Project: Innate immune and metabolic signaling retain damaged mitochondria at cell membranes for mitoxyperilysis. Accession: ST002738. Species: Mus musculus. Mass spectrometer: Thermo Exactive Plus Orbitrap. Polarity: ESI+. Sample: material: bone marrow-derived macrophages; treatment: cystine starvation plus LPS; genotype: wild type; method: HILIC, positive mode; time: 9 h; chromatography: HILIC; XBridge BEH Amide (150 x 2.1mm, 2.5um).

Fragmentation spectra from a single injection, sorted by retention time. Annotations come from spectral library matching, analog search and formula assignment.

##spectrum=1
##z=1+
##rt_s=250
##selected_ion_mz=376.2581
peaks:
57.0702 <9> C4H9+
126.0548 <1>
209.1282 <7> C11H17N2O2+
210.1122 <1>
218.1285 <1> C12H16N3O+
219.1124 <1>
275.1747 <3> C16H23N2O2+
292.2012 <10> C16H26N3O2+ loss of C5H8O
293.1852 <13> C16H25N2O3+ loss of C5H9N
302.1855 <23> C17H24N3O2+ loss of C4H10O
358.2480 <3> C21H32N3O2+ loss of H2O
376.2585 <100> C21H34N3O3+ precursor
END
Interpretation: Composition C21H34N3O3+; not identified further.

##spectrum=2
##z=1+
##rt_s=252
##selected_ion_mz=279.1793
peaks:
57.0338 <2>
57.0702 <1>
59.0494 <27> C3H7O+
87.0440 <100> C4H7O2+
101.0597 <56> C5H9O2+
103.0753 <2>
END
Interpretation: Ion C13H27O6+, likely [M+H]+ of C13H26O6; structure open.

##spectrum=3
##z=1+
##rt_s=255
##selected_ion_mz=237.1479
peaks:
59.0493 <24> C3H7O+
69.0699 <6> C5H9+
73.0647 <4> C4H9O+
103.0752 <4>
115.0752 <4> C6H11O2+
121.0283 <17> C7H5O2+
121.1011 <2>
123.0803 <3>
137.0960 <2>
149.0596 <100> C9H9O2+ loss of C5H12O
175.1116 <2>
179.1064 <2>
191.1065 <2>
219.1376 <58> C14H19O2+ loss of H2O
END
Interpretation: Composition C14H21O3+; not identified further.

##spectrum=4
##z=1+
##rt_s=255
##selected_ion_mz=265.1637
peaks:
57.0337 <4>
59.0493 <100> C3H7O+
69.0699 <4>
73.0284 <9> C3H5O2+
73.0647 <7> C4H9O+
81.0698 <2>
83.0854 <3>
87.0440 <52> C4H7O2+
87.0803 <4> C5H11O+
95.0855 <3>
103.0752 <10> C5H11O2+
109.1012 <3>
121.1011 <2>
135.1167 <2>
END
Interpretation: Composition C12H25O6+; not identified further.

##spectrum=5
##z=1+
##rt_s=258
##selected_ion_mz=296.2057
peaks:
59.0494 <12> C3H7O+
69.0699 <1>
87.0440 <5> C4H7O2+
95.0854 <1>
99.0440 <1>
101.0596 <100> C5H9O2+
103.0753 <5> C5H11O2+
123.0802 <2>
133.0647 <1>
END
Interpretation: Composition C13H30NO6+; not identified further.

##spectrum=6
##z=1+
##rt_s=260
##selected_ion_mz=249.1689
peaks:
55.0545 <1>
57.0338 <19> C3H5O+
59.0494 <100> C3H7O+
69.0699 <7> C5H9+
71.0492 <1>
75.0440 <15> C3H7O2+
87.0804 <4>
97.0648 <23> C6H9O+
99.0804 <1>
115.0753 <56> C6H11O2+
117.0910 <2>
133.0858 <1>
137.0961 <1>
END
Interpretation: Ion C12H25O5+, likely [M+H]+ of C12H24O5; structure open.

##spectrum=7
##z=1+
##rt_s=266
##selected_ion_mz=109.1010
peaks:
55.0545 <7> C4H7+ loss of C4H6
65.0386 <1>
67.0543 <93> C5H7+ loss of C3H6
69.0699 <3>
79.0541 <3>
81.0698 <27> C6H9+ loss of C2H4
107.0854 <4>
109.1011 <100> C8H13+ precursor
END
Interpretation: Composition C8H13+; not identified further.

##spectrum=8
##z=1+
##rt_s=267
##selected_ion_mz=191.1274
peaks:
57.0338 <17> C3H5O+
59.0494 <100> C3H7O+
69.0699 <4> C5H9+
75.0440 <16> C3H7O2+
87.0804 <1>
97.0648 <10> C6H9O+ loss of C3H10O3
107.0853 <3>
109.1011 <1>
115.0752 <13> C6H11O2+ loss of C3H8O2
121.1012 <3>
135.1168 <3>
149.0822 <4>
173.0963 <1>
191.1289 <7> C9H19O4+ precursor
END
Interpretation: Ion C9H19O4+, likely [M+H]+ of C9H18O4; structure open.

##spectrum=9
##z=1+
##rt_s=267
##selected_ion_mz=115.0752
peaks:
53.0025 <1>
55.0545 <5> C4H7+ loss of C2H4O2
56.0497 <3>
57.0338 <100> C3H5O+ loss of C3H6O
59.0368 <2>
59.0494 <10> C3H7O+ loss of C3H4O
69.0699 <12> C5H9+ loss of CH2O2
73.0760 <6>
75.0440 <36> C3H7O2+ loss of C3H4
79.0542 <3>
87.0552 <2>
87.0804 <2>
97.0647 <35> C6H9O+ loss of H2O
115.0753 <15> C6H11O2+ precursor
END
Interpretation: Composition C6H11O2+; not identified further.

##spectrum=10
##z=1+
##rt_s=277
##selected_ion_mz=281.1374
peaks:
57.0337 <1>
61.0286 <1>
69.0335 <4> C4H5O+
83.0490 <4> C5H7O+
95.0491 <3>
105.0698 <1>
107.0854 <6> C8H11+
110.0599 <1>
113.0596 <3>
124.1246 <3>
133.0647 <100> C9H9O+
135.0803 <6> C9H11O+
151.0753 <2>
154.1226 <2>
END
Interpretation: Composition C15H21O5+; not identified further.

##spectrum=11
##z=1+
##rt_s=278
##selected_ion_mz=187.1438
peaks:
55.0545 <13> C4H7+
56.0498 <9> C3H6N+
59.0494 <13> C3H7O+
74.0600 <100> C3H8NO+
83.0491 <7> C5H7O+
88.0215 <6>
96.0807 <37> C6H10N+ loss of C3H9NO2
97.0760 <10> C5H9N2+ loss of C4H10O2
97.0885 <11>
111.0916 <18> C6H11N2+ loss of C3H8O2
112.0994 <100>
114.0913 <87> C6H12NO+ loss of C3H7NO
154.1226 <30>
187.1439 <59> C9H19N2O2+ precursor
END
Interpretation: Ion C9H19N2O2+, likely [M+H]+ of C9H18N2O2; structure open.
Structure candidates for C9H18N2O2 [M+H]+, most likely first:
- CC1(C)CC(=NO)CC(C)(C)N1O, p=25%
- 5-ethyl-3-hydroxy-2,2,4,4-tetramethyl-1-oxidoimidazol-1-ium, CCC1=[N+]([O-])C(C)(C)N(O)C1(C)C, p=11%
- 3-hydroxy-2,2,4,4,6-pentamethyl-1-oxido-5H-pyrimidin-1-ium, CC1=[N+]([O-])C(C)(C)N(O)C(C)(C)C1, p=7%
- CC1=[N+]([O-])C(C)C(C)N(O)C1(C)C, p=5%
- other, p=52%

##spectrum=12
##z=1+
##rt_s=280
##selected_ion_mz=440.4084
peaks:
57.0701 <5> C4H9+
62.0602 <26> C2H8NO+
81.0698 <4>
83.0854 <3>
84.0807 <4> C5H10N+
85.0647 <11> C5H9O+
102.0913 <19> C5H12NO+
123.1167 <8> C9H15+
128.1069 <2>
184.1696 <2>
283.2625 <57> C18H35O2+
300.2890 <13> C18H38NO2+
340.3201 <100> C21H42NO2+
440.4091 <16> C27H54NO3+ precursor
END
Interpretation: Ion C27H54NO3+, likely [M+H]+ of C27H53NO3; structure open.
Structure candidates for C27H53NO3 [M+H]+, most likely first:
- CCCCCCCCCCCCCCCC(=O)OCCN1C(C)(C)CC(O)CC1(C)C (in silico), p=20%
- other, p=80%

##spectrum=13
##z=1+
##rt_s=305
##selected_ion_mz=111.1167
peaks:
53.0025 <1>
55.0545 <26> C4H7+ loss of C4H8
57.0701 <2>
58.0528 <3>
67.0543 <2>
69.0448 <3>
69.0699 <100> C5H9+ loss of C3H6
70.0400 <3>
70.0526 <4>
70.0652 <5>
83.0603 <2>
83.0854 <5> C6H11+ loss of C2H4
93.0698 <2>
111.1167 <2> C8H15+ precursor
END
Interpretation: Composition C8H15+; not identified further.

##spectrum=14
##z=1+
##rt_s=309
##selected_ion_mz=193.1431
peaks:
57.0337 <7> C3H5O+
59.0494 <100> C3H7O+
69.9923 <2>
109.1012 <2>
110.0712 <1>
112.9967 <1>
134.0714 <1>
148.9887 <1>
151.0972 <1>
160.9537 <1>
161.0822 <1>
180.0771 <1>
END
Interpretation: Ion C9H21O4+, likely [M+H]+ of C9H20O4; structure open.
Structure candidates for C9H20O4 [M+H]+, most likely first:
- 2-[2-(2-hydroxypropoxy)propoxy]propan-1-ol, CC(O)COC(C)COC(C)CO, p=19%
- 1-[2-(2-hydroxypropoxy)propoxy]propan-2-ol, CC(O)COCC(C)OCC(C)O, p=10%
- 3-[3-(3-hydroxypropoxy)propoxy]propan-1-ol, OCCCOCCCOCCCO, p=7%
- other, p=64%

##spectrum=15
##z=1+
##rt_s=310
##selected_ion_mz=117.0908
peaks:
53.0025 <1>
57.0338 <2>
59.0494 <100> C3H7O+ loss of C3H6O
END
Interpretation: Composition C6H13O2+; not identified further.

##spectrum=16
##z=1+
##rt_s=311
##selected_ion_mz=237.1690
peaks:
57.0337 <5> C3H5O+
59.0494 <100> C3H7O+
103.0753 <8> C5H11O2+
117.0909 <2>
END
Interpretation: Ion C11H25O5+, likely [M+H]+ of C11H24O5; structure open.

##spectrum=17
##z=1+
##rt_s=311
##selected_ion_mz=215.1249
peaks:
74.0600 <1>
97.0647 <1> C6H9O+
123.0804 <3> C8H11O+ loss of CH9NaO3
185.1646 <1>
215.1251 <100> C9H20NaO4+ precursor
END
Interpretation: Ion C9H20NaO4+, likely [M+Na]+ of C9H20O4; structure open. Class: Organooxygen compounds. This ion alone may not settle the call.

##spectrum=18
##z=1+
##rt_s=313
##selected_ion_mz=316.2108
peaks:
62.0602 <7> C2H8NO+
81.0698 <5> C6H9+
84.0807 <2>
102.0913 <100> C5H12NO+
115.0389 <5> C5H7O3+
123.1168 <25> C9H15+
128.1069 <4> C7H14NO+
133.0496 <2>
184.1696 <1>
316.2111 <11> C16H30NO5+ precursor
END
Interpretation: Ion C16H30NO5+, likely [M+H]+ of C16H29NO5; structure open.
Structure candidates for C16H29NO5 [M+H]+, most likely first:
- COC(=O)CCC(=O)OCCN1C(C)(C)CC(O)CC1(C)C, p=10%
- CC1(C)CC(OC(=O)CCCC(=O)O)CC(C)(C)N1CCO (in silico), p=3%
- COC(=O)CCC(=O)OC1CC(C)(C)N(CCO)C(C)(C)C1 (in silico), p=3%
- other, p=84%

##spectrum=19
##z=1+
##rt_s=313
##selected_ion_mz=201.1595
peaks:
56.0497 <3>
58.0653 <6> C3H8N+
72.0807 <1>
74.0600 <100> C3H8NO+
84.0807 <2>
100.0755 <2>
102.0548 <3>
112.0756 <20> C6H10NO+ loss of C4H11NO
123.1167 <17> C9H15+ loss of CH6N2O2
138.1276 <8> C9H16N+ loss of CH5NO2
156.1382 <4> C9H18NO+ loss of CH3NO
168.1382 <7>
201.1596 <82> C10H21N2O2+ precursor
END
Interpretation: Ion C10H21N2O2+, likely [M+H]+ of C10H20N2O2; structure open.
Structure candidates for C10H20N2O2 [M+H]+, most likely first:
- N-(1-hydroxy-2,2,6,6-tetramethylpiperidin-4-yl)formamide, CC1(C)CC(NC=O)CC(C)(C)N1O, p=62%
- other, p=38%

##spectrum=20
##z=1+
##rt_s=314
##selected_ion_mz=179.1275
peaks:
59.0494 <100> C3H7O+
95.0854 <6> C7H11+ loss of CH8O4
103.0752 <8> C5H11O2+ loss of C3H8O2
109.1011 <6>
119.0856 <2>
121.1011 <19>
123.0805 <6>
133.1011 <5>
136.0883 <6>
137.0595 <4>
137.0821 <7>
137.0960 <32>
161.0963 <5>
179.1290 <2> C8H19O4+ precursor
END
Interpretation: Ion C8H19O4+, likely [M+H]+ of C8H18O4; structure open. Class: Organooxygen compounds.
Structure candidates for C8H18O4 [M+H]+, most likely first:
- 2-(2-(2-ethoxyethoxy)ethoxy)ethanol, COCCOCCOCCOC, p=24%
- other, p=76%

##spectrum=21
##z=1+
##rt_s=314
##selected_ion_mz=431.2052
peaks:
69.0335 <5> C4H5O+
81.0334 <3>
83.0490 <2>
85.0284 <1>
105.0698 <2>
107.0854 <8> C8H11+
111.0440 <2>
117.0698 <8> C9H9+
119.0854 <31> C9H11+
129.0545 <2>
133.0647 <100> C9H9O+
134.0680 <2>
135.0803 <10> C9H11O+
151.0752 <4> C9H11O2+
END
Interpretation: Best ion formula, uncertain: C24H31O7+.

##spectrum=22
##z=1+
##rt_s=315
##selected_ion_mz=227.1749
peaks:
55.0544 <1>
69.0699 <1>
81.0698 <1>
83.0853 <2>
86.0963 <6> C5H12N+
93.0698 <1>
95.0853 <1>
107.0855 <2>
114.0913 <100> C6H12NO+
121.1011 <2>
123.0804 <2>
181.1780 <4>
182.1623 <1>
END
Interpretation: Composition C12H23N2O2+; not identified further.

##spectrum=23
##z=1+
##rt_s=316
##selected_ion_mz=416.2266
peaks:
81.0698 <11> C6H9+
84.0807 <8> C5H10N+
102.0913 <7> C5H12NO+
115.0389 <9> C5H7O3+
119.0855 <14> C9H11+
120.0888 <3>
123.1167 <48> C9H15+
145.0495 <16> C6H9O4+
159.0651 <13> C7H11O4+
162.0760 <5> C6H12NO4+
202.1073 <100> C9H16NO4+
216.1228 <55> C10H18NO4+
228.1228 <5> C11H18NO4+
416.2271 <5> C20H34NO8+ precursor
END
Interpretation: Ion C20H34NO8+, likely [M+H]+ of C20H33NO8; structure open.

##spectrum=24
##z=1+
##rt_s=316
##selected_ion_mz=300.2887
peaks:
56.0498 <5> C3H6N+
57.0701 <7> C4H9+
60.0446 <11> C2H6NO+
69.0335 <7> C4H5O+
71.0855 <5> C5H11+
89.0596 <100>
95.0855 <5> C7H11+
133.0859 <37>
136.0838 <5>
177.1121 <5>
254.2838 <12> C17H36N+ loss of CH2O2
270.2786 <36> C17H36NO+ loss of CH2O
282.2786 <24> C18H36NO+ loss of H2O
300.2890 <19> C18H38NO2+ precursor
END
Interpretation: Composition C18H38NO2+; not identified further.
Structure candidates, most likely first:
- 3-dehydro-sphinganine, CCCCCCCCCCCCCCCC(=O)C(N)CO as [M+H]+, p=6%
- N,N-bis(hydroxymethyl)hexadecan-1-amine oxide, CCCCCCCCCCCCCCCC[N+]([O-])(CO)CO as [M+H-H2O]+, p=4%
- other, p=90%

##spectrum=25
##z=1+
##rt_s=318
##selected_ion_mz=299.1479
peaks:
57.0338 <11> C3H5O+
61.0286 <9> C2H5O2+
69.0335 <100> C4H5O+
71.0491 <7> C4H7O+
83.0490 <36> C5H7O+
85.0283 <30> C4H5O2+
87.0440 <7> C4H7O2+
99.0439 <9> C5H7O2+
103.0389 <12> C4H7O3+
107.0854 <67> C8H11+
111.0440 <31> C6H7O2+
129.0545 <31> C6H9O3+
135.0803 <94> C9H11O+
147.0650 <9> C6H11O4+
END
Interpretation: Ion C15H23O6+, likely [M+H]+ of C15H22O6; structure open.
Structure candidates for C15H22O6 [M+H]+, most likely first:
- Cc1ccc(C2OCC(O)C(C(O)C(O)CO)O2)cc1C, p=14%
- Cc1ccc(C2OC(CO)C(O)C(C(O)CO)O2)cc1C, p=11%
- Cc1ccc(C2OCC(O)C(C(O)C(O)CO)O2)c(C)c1, p=5%
- other, p=70%

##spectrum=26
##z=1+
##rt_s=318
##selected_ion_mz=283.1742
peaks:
87.0440 <2>
89.0596 <100> C4H9O2+
133.0858 <21> C6H13O3+
177.1120 <1>
END
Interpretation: Best structure, with high confidence: Hexaethylene glycol, OCCOCCOCCOCCOCCOCCO (C12H26O7, [M+H]+).
Structure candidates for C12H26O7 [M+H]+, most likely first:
- Hexaethylene glycol, OCCOCCOCCOCCOCCOCCO, p=94%
- other, p=6%

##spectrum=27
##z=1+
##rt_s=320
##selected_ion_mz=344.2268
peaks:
73.0648 <1>
87.0440 <3>
89.0596 <100> C4H9O2+
133.0858 <36> C6H13O3+
177.1121 <5> C8H17O4+
END
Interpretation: heptaethylene glycol, OCCOCCOCCOCCOCCOCCOCCO or a close isomer (C14H30O8, [M+NH4]+). Class: Organooxygen compounds.
Structure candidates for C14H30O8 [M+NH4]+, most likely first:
- heptaethylene glycol, OCCOCCOCCOCCOCCOCCOCCO, p=47%
- other, p=53%

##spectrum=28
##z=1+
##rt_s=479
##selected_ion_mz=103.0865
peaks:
59.0606 <100> C2H7N2+ loss of C2H4O
60.0559 <5>
85.0396 <3>
85.0760 <5> C4H9N2+ loss of H2O
103.0865 <4> C4H11N2O+ precursor
END
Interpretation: Ion C4H11N2O+, likely [M+H]+ of C4H10N2O; structure open.

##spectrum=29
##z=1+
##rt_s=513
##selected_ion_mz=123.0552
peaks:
78.0338 <1> C5H4N+ loss of CH3NO
80.0494 <9> C5H6N+ loss of HNCO
82.0525 <5>
96.0443 <3> C5H6NO+ loss of HCN
106.0286 <1> C6H4NO+ loss of NH3
123.0552 <100> C6H7N2O+ precursor
END
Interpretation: Composition C6H7N2O+; not identified further.

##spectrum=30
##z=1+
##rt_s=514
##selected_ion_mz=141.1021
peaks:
55.0545 <1> C4H7+ loss of C3H6N2O
59.0606 <26> C2H7N2+ loss of C5H6O
69.0447 <5> C3H5N2+ loss of C4H8O
80.9478 <1>
82.9447 <1>
83.0491 <15> C5H7O+ loss of C2H6N2
95.0854 <2>
98.0712 <1>
99.0551 <2> C4H7N2O+ loss of C3H6
99.0664 <10>
99.0745 <1>
123.0663 <3>
123.0746 <1>
141.1022 <100> C7H13N2O+ precursor
END
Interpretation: Composition C7H13N2O+; not identified further.
Structure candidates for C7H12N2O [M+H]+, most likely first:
- N-ethanimidoyl-3-methylbut-2-enamide, CC(=N)NC(=O)C=C(C)C, p=18%
- other, p=82%

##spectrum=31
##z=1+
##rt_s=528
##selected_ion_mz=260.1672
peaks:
58.9952 <16> C2H3S+
67.0543 <19> C5H7+
69.0699 <26> C5H9+
76.0215 <22> C2H6NS+
81.0698 <37> C6H9+
83.0855 <31> C6H11+
86.9899 <21> C3H3OS+
87.0263 <39> C4H7S+
95.0855 <46> C7H11+
101.0419 <18> C5H9S+
156.1746 <100> C10H22N+
214.1622 <47> C12H24NS+ loss of CH2O2
243.1410 <37> C13H23O2S+ loss of NH3
260.1672 <29> C13H26NO2S+ precursor
END
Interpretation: Composition C13H26NO2S+; not identified further. Class: Carboxylic acids and derivatives.

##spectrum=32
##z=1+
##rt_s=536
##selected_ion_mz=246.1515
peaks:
58.9952 <17> C2H3S+
67.0543 <30> C5H7+
69.0699 <29> C5H9+
76.0215 <25> C2H6NS+
81.0698 <52> C6H9+
83.0854 <25> C6H11+
86.9898 <25> C3H3OS+
87.0263 <44> C4H7S+
101.0419 <20> C5H9S+
105.0004 <18> C3H5O2S+
142.1590 <100> C9H20N+
200.1467 <55> C11H22NS+ loss of CH2O2
229.1254 <49> C12H21O2S+ loss of NH3
246.1517 <28> C12H24NO2S+ precursor
END
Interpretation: Composition C12H24NO2S+; not identified further.

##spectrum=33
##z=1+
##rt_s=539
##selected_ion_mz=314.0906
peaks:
57.0337 <1>
58.0654 <1>
61.0108 <1> C2H5S+
97.0283 <54> C5H5O2+
103.0211 <6>
136.0617 <100> C5H6N5+ protonated adenine
143.0161 <4> C6H7O2S+
161.0266 <3>
164.0565 <9> C6H6N5O+
178.0722 <5> C7H8N5O+
179.0372 <2>
248.0772 <1>
296.0806 <2>
314.0910 <1> C11H16N5O4S+ precursor
END
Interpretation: Neutral formula C11H15N5O4S ([M+H]+); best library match 5'-Deoxy-5'-(methylsulfinyl)adenosine, SMILES C1(n2cnc3c(N)ncnc32)OC(CS(C)=O)C(O)C1O. Regioisomers cannot be ruled out by MS2.
